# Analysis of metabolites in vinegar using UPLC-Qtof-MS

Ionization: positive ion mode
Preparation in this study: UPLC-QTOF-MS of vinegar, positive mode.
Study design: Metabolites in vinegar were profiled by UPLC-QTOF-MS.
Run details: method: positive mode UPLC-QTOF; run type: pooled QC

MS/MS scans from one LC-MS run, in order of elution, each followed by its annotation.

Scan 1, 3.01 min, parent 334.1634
281.1192 100 C18H17O3+
263.1092 78
133.0654 57 C9H9O+
107.0489 47 C7H7O+
187.0751 32 C12H11O2+
239.1049 32 C16H15O2+
145.0667 22
180.0878 21 C6H14NO5+
161.0601 12 C10H9O2+
205.0845 11 C12H13O3+
253.1255 9
105.0683 8 C8H9+
131.0438 5
159.0823 4
Assignment: Composition C18H24NO5+; not identified further.

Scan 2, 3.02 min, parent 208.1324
120.0807 100 C8H10N+
103.0538 26 C8H7+
107.0485 14 C7H7O+
190.0850 12
131.0506 8
91.0536 7 C7H7+
208.1331 4 C12H18NO2+ (precursor)
175.0650 4
Assignment: Composition C12H18NO2+; not identified further.

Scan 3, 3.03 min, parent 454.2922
313.2761 100 C19H37O3+
104.1067 19
44.0490 10 C2H6N+
282.2791 6 C18H36NO+
184.0728 4
Assignment: [M+H]+ of LPE 16:0, C21H44NO7P (rule-based lipid annotation).

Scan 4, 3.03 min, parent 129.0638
82.0521 100
81.0439 14 C4H5N2+
83.0609 12 C4H7N2+
111.0565 9 C5H7N2O+
Assignment: C5H9N2O2+; most likely C5H8N2O2 as [M+H]+. No structure assigned.
Ranked candidates for C5H8N2O2 [M+H]+: 2-(1H-imidazol-5-yl)ethane-1,1-diol, OC(O)Cc1cnc[nH]1: 0.36 | 2-(1H-imidazol-2-yl)ethane-1,1-diol, OC(O)Cc1ncc[nH]1: 0.12 | 1-(1H-imidazol-2-yl)ethane-1,2-diol, OCC(O)c1ncc[nH]1: 0.06 | none of these: 0.46

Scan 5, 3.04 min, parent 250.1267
88.0746 100 C4H10NO+
85.0279 23 C4H5O2+
120.0841 19
130.0831 10
97.0259 10
103.0536 9 C8H7+
61.0279 8 C2H5O2+
69.0331 6 C4H5O+
232.1101 5
214.1063 5 C10H16NO4+
190.0978 4
Assignment: Composition C10H20NO6+; not identified further. Another ion of the same compound would help confirm this.

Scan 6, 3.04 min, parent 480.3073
339.2911 100 C21H39O3+
44.0487 11 C2H6N+
104.1065 9
308.2964 7 C20H38NO+
Assignment: LPE 18:1, C23H46NO7P, [M+H]+; lysophosphatidylethanolamine by its class-specific fragments.

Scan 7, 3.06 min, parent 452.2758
311.2604 100
104.1059 18 C5H14NO+
44.0489 14 C2H6N+
237.2227 12 C16H29O+
Assignment: Composition C26H39NNaO4+; not identified further. Another ion of the same compound would help confirm this.

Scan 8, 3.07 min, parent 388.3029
129.0562 100
85.0269 56 C4H5O2+
101.0590 30 C5H9O2+
111.0461 22
71.0830 20
147.0755 17
144.1022 17 C7H14NO2+
73.0467 12
145.0583 6
Assignment: Lipid: CAR 14:0;O (C21H41NO5, [M+H]+). The places of the oxygens and of any double bond are not determined.

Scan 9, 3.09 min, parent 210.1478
91.0537 100 C7H7+
134.0950 47 C9H12N+
150.0908 35 C9H12NO+
106.0653 15 C7H8N+
164.1070 5 C10H14NO+
148.1099 5 C10H14N+
76.0378 5 C2H6NO2+
120.0859 5
65.0422 4
Assignment: Composition C12H20NO2+; not identified further. Class: Benzene and substituted derivatives.
Ranked candidates for C12H20NO2 [M]+: CC[N+](CCO)(CCO)c1ccccc1 (in silico): 0.17 | Cc1ccc([N+](C)(CCO)CCO)cc1 (in silico): 0.03 | none of these: 0.80

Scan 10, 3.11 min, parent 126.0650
109.0386 100 C5H5N2O+
81.0433 96 C4H5N2+
83.0599 63 C4H7N2+
126.0687 61
82.0276 38 C4H4NO+
56.0478 37 C3H6N+
54.0319 36 C3H4N+
97.0711 36
108.0570 34 C5H6N3+
96.0632 21
69.0071 9
Assignment: Putatively 5-methylcytosine (C5H7N3O, [M+H]+): Cc1cnc(=O)[nH]c1N

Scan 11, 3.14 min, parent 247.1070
159.0894 100 C10H11N2+ tryptophan immonium
146.0589 56 C9H8NO+
188.0710 45 C11H10NO2+ (piece *C(Cc1c[nH]c2ccccc12)C(=O)O)
132.0793 31 C9H10N+ (piece *Cc1c[nH]c2ccccc12)
126.0651 30
130.0648 23 C9H8N+ indolylmethyl (quinolinium)
118.0640 21 C8H8N+ (piece *c1c[nH]c2ccccc12)
170.0623 14
144.0784 11 C10H10N+
142.0661 11 C10H8N+
85.0822 6
84.0800 6
115.0528 4 C9H7+
Assignment: Level 2: N-Acetyltryptophan | C13H14N2O3 | [M+H]+ | CC(O)=NC(Cc1c[nH]c2ccccc12)C(=O)O

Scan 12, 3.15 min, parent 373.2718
355.2646 100 C24H35O2+
259.1702 28 C17H23O2+
93.0666 14
269.0031 6
95.0843 5 C7H11+
213.1638 5 C16H21+
135.1143 4
Assignment: Composition C24H37O3+; not identified further. Class: Steroids and steroid derivatives.

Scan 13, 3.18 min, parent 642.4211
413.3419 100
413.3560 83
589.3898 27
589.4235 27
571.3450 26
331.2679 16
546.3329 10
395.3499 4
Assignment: Unassigned.

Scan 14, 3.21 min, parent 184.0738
105.0326 100 C7H5O+
77.0376 33 C6H5+
156.0815 16 C11H10N+
53.0389 7 C4H5+
128.0462 5
Assignment: Best ion formula, uncertain: C12H10NO+. Another ion of the same compound would help confirm this.

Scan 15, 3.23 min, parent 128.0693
70.0650 100 C4H8N+
100.0759 35 C5H10NO+
85.0784 30
83.0778 19
68.0505 9 C4H6N+
68.0447 4
Assignment: Composition C6H10NO2+; not identified further. May be an in-source fragment.

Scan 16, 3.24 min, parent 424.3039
353.2492 100 C24H33O2+
335.2387 40 C24H31O+
371.2653 20
193.1206 20 C12H17O2+
307.2528 13
389.2731 13
243.1329 10
271.1640 10
371.2856 9
227.1399 9 C16H19O+
199.1520 8
245.1557 8
213.1620 7 C16H21+
389.2546 5
371.2534 5 C24H35O3+
Assignment: Composition C24H42NO5+; not identified further. Class: Steroids and steroid derivatives.

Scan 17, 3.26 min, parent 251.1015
146.0599 100 C9H8NO+
174.0546 32 C10H8NO2+
94.0644 27 C6H8N+
88.0383 25 C3H6NO2+
120.0436 18 C7H6NO+
132.0440 9 C8H6NO+
99.0068 8 C4H3O3+
136.0754 7 C8H10NO+
150.0544 7 C8H8NO2+
70.0276 5 C3H4NO+
192.0650 5 C10H10NO3+
118.0637 5
Assignment: C12H14N2O4, [M+H]+: CC(=O)NC(CC(=O)c1ccccc1N)C(=O)O or an isomer (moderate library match).

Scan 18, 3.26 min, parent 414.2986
414.3027 100 C26H40NO3+ (precursor)
339.2678 69 C24H35O+
321.2588 49 C24H33+
215.1778 21 C16H23+
229.1592 15 C16H21O+
239.1784 13 C18H23+
76.0395 12 C2H6NO2+
211.1476 12 C16H19+
332.2240 10 C20H30NO3+
158.0805 9 C7H12NO3+
243.2088 9 C18H27+
147.1158 8 C11H15+
243.1758 8 C17H23O+
229.1938 8 C17H25+
252.1590 8 C14H22NO3+
297.2218 8 C21H29O+
161.1327 8 C12H17+
318.2130 8
311.2697 7 C23H35+
217.1952 7 C16H25+
225.1632 7 C17H21+
175.1501 6
304.1956 6
213.1641 6 C16H21+
227.1827 6
159.1147 5 C12H15+
187.1497 5
135.1167 5 C10H15+
224.1314 5
149.1324 5 C11H17+
201.1640 5 C15H21+
238.1474 5
133.0995 4 C10H13+
203.1429 4 C14H19O+
203.1792 4 C15H23+
292.1822 4
Assignment: Composition C26H40NO3+; not identified further.
